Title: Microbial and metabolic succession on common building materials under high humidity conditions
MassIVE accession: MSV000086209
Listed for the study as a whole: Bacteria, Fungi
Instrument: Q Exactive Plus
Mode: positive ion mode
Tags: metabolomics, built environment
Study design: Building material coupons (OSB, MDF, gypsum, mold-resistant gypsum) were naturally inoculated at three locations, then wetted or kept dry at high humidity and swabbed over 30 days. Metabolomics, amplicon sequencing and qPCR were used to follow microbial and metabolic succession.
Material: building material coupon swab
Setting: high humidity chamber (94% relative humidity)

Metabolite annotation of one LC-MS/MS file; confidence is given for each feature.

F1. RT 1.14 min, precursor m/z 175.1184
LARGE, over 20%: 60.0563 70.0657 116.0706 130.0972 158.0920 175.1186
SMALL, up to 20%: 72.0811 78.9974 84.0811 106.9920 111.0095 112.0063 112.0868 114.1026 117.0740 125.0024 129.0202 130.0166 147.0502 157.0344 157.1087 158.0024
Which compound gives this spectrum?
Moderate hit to Arginine, N=C(N)NCCCC(N)C(=O)O; C6H14N4O2 as [M+H]+. The formula is firmer than the structure.
Peaks: 175.1186: precursor; 158.0920: C6H12N3O2+ (NH3 lost); 157.1087: C6H13N4O+ (H2O lost); 130.0972: C5H12N3O+ (CH3NO lost); 116.0706: C5H10NO2+ (CH5N3 lost); 114.1026: C5H12N3+ (CH3NO2 lost); 112.0868: C5H10N3+ (CH5NO2 lost); 72.0811: C4H10N+ (C2H5N3O2 lost); 70.0657: C4H8N+ (C2H7N3O2 lost)

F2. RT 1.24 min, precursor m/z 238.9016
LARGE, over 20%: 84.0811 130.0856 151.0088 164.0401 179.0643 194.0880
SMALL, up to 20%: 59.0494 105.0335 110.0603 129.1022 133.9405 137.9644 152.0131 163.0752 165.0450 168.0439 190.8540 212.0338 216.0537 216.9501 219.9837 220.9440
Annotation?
Unknown.

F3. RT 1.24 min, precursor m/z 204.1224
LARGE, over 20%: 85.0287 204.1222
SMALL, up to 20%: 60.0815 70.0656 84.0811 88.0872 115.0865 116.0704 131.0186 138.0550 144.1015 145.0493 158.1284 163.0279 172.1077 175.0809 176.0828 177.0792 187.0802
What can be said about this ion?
Composition C9H18NO4+; not identified further. Confidence 1.00.
Peaks: 204.1222: precursor; 145.0493: C6H9O4+ (C3H9N lost); 144.1015: C7H14NO2+ (C2H4O2 lost); 116.0704: C5H10NO2+ (C4H8O2 lost); 85.0287: C4H5O2+ (C5H13NO2 lost); 84.0811: C5H10N+ (C4H8O4 lost); 70.0656: C4H8N+ (C5H10O4 lost); 60.0815: C3H10N+ (C6H8O4 lost)

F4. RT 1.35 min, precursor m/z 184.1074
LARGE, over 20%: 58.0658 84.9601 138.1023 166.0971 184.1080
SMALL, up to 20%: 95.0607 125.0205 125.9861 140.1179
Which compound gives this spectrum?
Likely formula C8H13N3O2 ([M+H]+, ion C8H14N3O2+). Confidence 0.98.
Peaks: 184.1080: precursor; 166.0971: C8H12N3O+ (H2O lost); 138.1023: C7H12N3+ (CH2O2 lost); 95.0607: C5H7N2+ (C3H7NO2 lost); 58.0658: C3H8N+ (C5H6N2O2 lost)

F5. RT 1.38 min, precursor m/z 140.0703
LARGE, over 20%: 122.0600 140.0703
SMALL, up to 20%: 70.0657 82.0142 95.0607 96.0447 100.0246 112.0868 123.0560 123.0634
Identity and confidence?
Composition C7H10NO2+; not identified further. Confidence 1.00.
Peaks: 140.0703: precursor; 122.0600: C7H8NO+ (H2O lost); 96.0447: C5H6NO+ (C2H4O lost); 70.0657: C4H8N+ (C3H2O2 lost)
Chance of each structure for C7H9NO2 [M+H]+: 15% 1-(2-hydroxyethyl)pyridin-4-one, O=c1ccn(CCO)cc1; 85% none of these

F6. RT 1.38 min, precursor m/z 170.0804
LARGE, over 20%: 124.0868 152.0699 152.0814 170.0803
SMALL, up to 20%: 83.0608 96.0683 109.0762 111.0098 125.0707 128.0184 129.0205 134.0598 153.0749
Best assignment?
Likely formula C8H11NO3 ([M+H]+, ion C8H12NO3+). Confidence 0.90.
Peaks: 170.0803: precursor; 152.0699: C8H10NO2+ (H2O lost); 134.0598: C8H8NO+ (2 H2O lost)
Chance of each structure for C8H11NO3 [M+H]+: 15% pyridoxine, Cc1ncc(CO)c(CO)c1O; 85% none of these

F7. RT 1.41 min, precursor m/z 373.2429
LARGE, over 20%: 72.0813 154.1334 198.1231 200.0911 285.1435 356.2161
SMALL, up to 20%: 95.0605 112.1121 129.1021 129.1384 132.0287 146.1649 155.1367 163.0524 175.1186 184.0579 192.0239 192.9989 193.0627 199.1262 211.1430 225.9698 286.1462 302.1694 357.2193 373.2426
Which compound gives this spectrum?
Likely formula C17H32N4O5 ([M+H]+, ion C17H33N4O5+). Class: Carboxylic acids and derivatives. Confidence 0.97.
Peaks: 373.2426: precursor; 356.2161: C17H30N3O5+ (NH3 lost); 302.1694: C13H24N3O5+ (C4H9N lost); 285.1435: C13H21N2O5+ (C4H12N2 lost); 211.1430: C11H19N2O2+ (C6H14N2O3 lost); 200.0911: C9H14NO4+ (C8H19N3O lost); 198.1231: C9H16N3O2+ (C8H17NO3 lost); 154.1334: C8H16N3+; 146.1649: C7H20N3+; 132.0287: C4H6NO4+; 95.0605: C5H7N2+; 72.0813: C4H10N+
Chance of each structure for C17H32N4O5 [M+H]+: 19% Kojistatin A, CCC(C)C(NC(=O)C1OC1C(=O)O)C(=O)NCCCCNCCCN; 10% CC(C)CC(NC(=O)C1OC1C(=O)O)C(=O)N(CCCN)CCCCN; 6% CCC(C)C(NC(=O)C1OC1C(=O)O)C(=O)NCCCNCCCCN (in silico); 65% none of these

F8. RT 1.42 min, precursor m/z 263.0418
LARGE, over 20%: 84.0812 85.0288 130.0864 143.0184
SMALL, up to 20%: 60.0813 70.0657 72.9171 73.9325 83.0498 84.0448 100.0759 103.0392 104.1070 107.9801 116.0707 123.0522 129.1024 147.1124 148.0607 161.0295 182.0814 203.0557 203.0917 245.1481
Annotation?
Composition C10H12KN2O4+; not identified further. This ion alone may not settle the call. Confidence 0.95.
Peaks: 148.0607: C5H10NO4+ (C5H2KN lost); 116.0707: C5H10NO2+ (C5H2KNO2 lost); 103.0392: C4H7O3+ (C6H5KN2O lost); 85.0288: C4H5O2+ (C6H7KN2O2 lost); 84.0812: C5H10N+ (C5H2KNO4 lost); 70.0657: C4H8N+ (C6H4KNO4 lost)

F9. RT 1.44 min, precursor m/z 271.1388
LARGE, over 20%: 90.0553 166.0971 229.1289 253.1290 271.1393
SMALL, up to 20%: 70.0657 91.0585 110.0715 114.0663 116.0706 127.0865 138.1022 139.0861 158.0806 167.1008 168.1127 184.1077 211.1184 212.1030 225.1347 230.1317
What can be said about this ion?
Likely formula C11H18N4O4 ([M+H]+, ion C11H19N4O4+). Confidence 0.92.
Peaks: 271.1393: precursor; 253.1290: C11H17N4O3+ (H2O lost); 229.1289: C9H17N4O3+ (C2H2O lost); 225.1347: C10H17N4O2+ (CH2O2 lost); 212.1030: C9H14N3O3+ (C2H5NO lost); 211.1184: C9H15N4O2+ (C2H4O2 lost); 184.1077: C8H14N3O2+ (C3H5NO2 lost); 168.1127: C8H14N3O+ (C3H5NO3 lost); 166.0971: C8H12N3O+ (C3H7NO3 lost); 158.0806: C7H12NO3+ (C4H7N3O lost); 139.0861: C7H11N2O+ (C4H8N2O3 lost); 127.0865: C6H11N2O+ (C5H8N2O3 lost); 116.0706: C5H10NO2+ (C6H9N3O2 lost); 114.0663: C4H8N3O+ (C7H11NO3 lost); 110.0715: C5H8N3+ (C6H11NO4 lost); 90.0553: C3H8NO2+ (C8H11N3O2 lost); 70.0657: C4H8N+
Chance of each structure for C11H18N4O4 [M+H]+: 17% CC(=O)NC(CCCN=C1NC(=O)C(C)N1)C(=O)O (in silico); 83% none of these

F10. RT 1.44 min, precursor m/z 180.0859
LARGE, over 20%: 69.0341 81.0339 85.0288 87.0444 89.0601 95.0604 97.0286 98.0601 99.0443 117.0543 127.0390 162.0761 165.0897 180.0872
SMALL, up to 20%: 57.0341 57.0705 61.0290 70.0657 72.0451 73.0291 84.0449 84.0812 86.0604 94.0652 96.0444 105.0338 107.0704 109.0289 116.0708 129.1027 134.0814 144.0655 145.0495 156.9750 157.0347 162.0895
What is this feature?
Composition C6H14NO5+; not identified further. Confidence 1.00.
Peaks: 180.0872: precursor; 162.0761: C6H12NO4+ (H2O lost); 145.0495: C6H9O4+ (H2O + NH3 lost); 144.0655: C6H10NO3+ (2 H2O lost); 134.0814: C5H12NO3+ (CH2O2 lost); 127.0390: C6H7O3+ (2 H2O + NH3 lost); 117.0543: C5H9O3+ (CH5NO2 lost); 116.0708: C5H10NO2+ (CH2O2 + H2O lost); 109.0289: C6H5O2+ (H9NO3 lost); 107.0704: C4H11O3+ (C2H3NO2 lost); 99.0443: C5H7O2+ (CH7NO3 lost); 98.0601: C5H8NO+ (CH6O4 lost); 97.0286: C5H5O2+ (CH9NO3 lost); 96.0444: C5H6NO+ (CH8O4 lost); 89.0601: C4H9O2+ (C2H5NO3 lost); 87.0444: C4H7O2+ (C2H7NO3 lost); 86.0604: C4H8NO+ (C2H6O4 lost); 85.0288: C4H5O2+ (C2H9NO3 lost); 84.0812: C5H10N+ (CH4O5 lost); 84.0449: C4H6NO+ (C2H8O4 lost); 81.0339: C5H5O+ (CH9NO4 lost); 73.0291: C3H5O2+ (C3H9NO3 lost); 72.0451: C3H6NO+ (C3H8O4 lost); 70.0657: C4H8N+ (C2H6O5 lost); 69.0341: C4H5O+ (C2H9NO4 lost); 61.0290: C2H5O2+ (C4H9NO3 lost); 57.0705: C4H9+ (C2H5NO5 lost); 57.0341: C3H5O+ (C3H9NO4 lost)
Chance of each structure: 17% 1,6-anhydro-b-glucose, OC1C2COC(O2)C(O)C1O as [M+NH4]+; 5% 2-amino-6-(hydroxymethyl)oxane-3,4,5-triol, NC1OC(CO)C(O)C(O)C1O as [M+H]+; 78% none of these

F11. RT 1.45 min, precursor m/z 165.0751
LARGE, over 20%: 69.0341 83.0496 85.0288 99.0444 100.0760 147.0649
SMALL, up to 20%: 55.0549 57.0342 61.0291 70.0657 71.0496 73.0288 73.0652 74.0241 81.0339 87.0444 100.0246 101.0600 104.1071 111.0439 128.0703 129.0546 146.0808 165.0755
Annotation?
Composition C6H13O5+; not identified further. Confidence 1.00.
Peaks: 165.0755: precursor; 147.0649: C6H11O4+ (H2O lost); 129.0546: C6H9O3+ (2 H2O lost); 111.0439: C6H7O2+ (3 H2O lost); 101.0600: C5H9O2+ (CH2O2 + H2O lost); 99.0444: C5H7O2+ (CH6O3 lost); 87.0444: C4H7O2+ (C2H6O3 lost); 85.0288: C4H5O2+ (C2H8O3 lost); 83.0496: C5H7O+ (CH6O4 lost); 81.0339: C5H5O+ (CH8O4 lost); 73.0652: C4H9O+ (C2H4O4 lost); 71.0496: C4H7O+ (C2H6O4 lost); 69.0341: C4H5O+ (C2H8O4 lost); 61.0291: C2H5O2+ (C4H8O3 lost); 57.0342: C3H5O+ (C3H8O4 lost); 55.0549: C4H7+ (C2H6O5 lost)

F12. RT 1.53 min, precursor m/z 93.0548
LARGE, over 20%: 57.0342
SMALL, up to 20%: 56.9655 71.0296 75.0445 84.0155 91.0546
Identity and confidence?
Composition C3H9O3+; not identified further. This ion alone may not settle the call. Confidence 0.98.
Peaks: 75.0445: C3H7O2+ (H2O lost); 57.0342: C3H5O+ (2 H2O lost)

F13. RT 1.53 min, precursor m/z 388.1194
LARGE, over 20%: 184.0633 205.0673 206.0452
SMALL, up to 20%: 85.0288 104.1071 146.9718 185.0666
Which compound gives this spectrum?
Not annotated.

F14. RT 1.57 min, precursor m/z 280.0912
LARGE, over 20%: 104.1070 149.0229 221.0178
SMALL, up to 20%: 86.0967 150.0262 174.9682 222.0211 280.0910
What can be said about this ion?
Glycero-3-phosphocholine, C[N+](C)(C)CCOP(=O)([O-])OCC(O)CO; C8H20NO6P, [M+Na]+. No standard was run. Class: Glycerophospholipids. Confidence 0.94.
Peaks: 280.0910: precursor; 221.0178: C5H11NaO6P+ (C3H9N lost); 104.1070: C5H14NO+ choline; 86.0967: C5H12N+ (C3H8NaO6P lost)
Chance of each structure for C8H20NO6P [M+Na]+: 94% Glycero-3-phosphocholine, C[N+](C)(C)CCOP(=O)([O-])OCC(O)CO; 6% none of these

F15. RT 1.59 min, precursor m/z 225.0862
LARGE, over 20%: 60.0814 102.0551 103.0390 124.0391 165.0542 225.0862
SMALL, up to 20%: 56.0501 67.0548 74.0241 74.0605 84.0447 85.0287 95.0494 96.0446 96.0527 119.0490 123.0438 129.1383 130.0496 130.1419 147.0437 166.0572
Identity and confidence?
Composition C10H13N2O4+; not identified further. Confidence 0.97.
Peaks: 225.0862: precursor; 165.0542: C9H9O3+ (CH4N2O lost); 147.0437: C9H7O2+ (CH6N2O2 lost); 130.0496: C5H8NO3+ (C5H5NO lost); 124.0391: C6H6NO2+ (C4H7NO2 lost); 123.0438: C7H7O2+ (C3H6N2O2 lost); 119.0490: C8H7O+ (C2H6N2O3 lost); 103.0390: C4H7O3+ (C6H6N2O lost); 102.0551: C4H8NO2+ (C6H5NO2 lost); 95.0494: C6H7O+ (C4H6N2O3 lost); 85.0287: C4H5O2+ (C6H8N2O2 lost); 84.0447: C4H6NO+ (C6H7NO3 lost); 74.0605: C3H8NO+ (C7H5NO3 lost); 74.0241: C2H4NO2+ (C8H9NO2 lost); 67.0548: C5H7+ (C5H6N2O4 lost); 56.0501: C3H6N+ (C7H7NO4 lost)

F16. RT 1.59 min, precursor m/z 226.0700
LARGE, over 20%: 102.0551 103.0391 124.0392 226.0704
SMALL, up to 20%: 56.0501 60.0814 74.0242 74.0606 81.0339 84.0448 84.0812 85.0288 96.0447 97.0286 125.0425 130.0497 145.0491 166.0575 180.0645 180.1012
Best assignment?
Composition C10H12NO5+; not identified further. Confidence 0.99.
Peaks: 226.0704: precursor; 130.0497: C5H8NO3+ (C5H4O2 lost); 124.0392: C6H6NO2+ (C4H6O3 lost); 103.0391: C4H7O3+ (C6H5NO2 lost); 102.0551: C4H8NO2+ (C6H4O3 lost); 97.0286: C5H5O2+ (C5H7NO3 lost); 96.0447: C5H6NO+ (C5H6O4 lost); 85.0288: C4H5O2+ (C6H7NO3 lost); 84.0448: C4H6NO+ (C6H6O4 lost); 74.0606: C3H8NO+ (C7H4O4 lost); 56.0501: C3H6N+ (C7H6O5 lost)
Chance of each structure for C10H12NO5 [M]+: 9% O=C(O)CC(O)C[n+]1cccc(C(=O)O)c1 (in silico); 7% O=C(O)c1ccc[n+](CCC(O)C(=O)O)c1 (in silico); 84% none of these

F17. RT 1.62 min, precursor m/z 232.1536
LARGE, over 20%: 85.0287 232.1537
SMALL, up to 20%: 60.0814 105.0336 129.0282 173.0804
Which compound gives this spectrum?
[M+H]+ of CAR 4:0, C11H21NO4 (rule-based lipid annotation).
Peaks: 232.1537: precursor; 173.0804: C8H13O4+ (C3H9N lost); 105.0336: C7H5O+ (C4H17NO3 lost); 85.0287: C4H5O2+ (C7H17NO2 lost); 60.0814: C3H10N+ (C8H12O4 lost)

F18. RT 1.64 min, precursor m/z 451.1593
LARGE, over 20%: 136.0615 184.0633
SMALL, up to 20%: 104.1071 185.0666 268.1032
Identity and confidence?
Unknown.
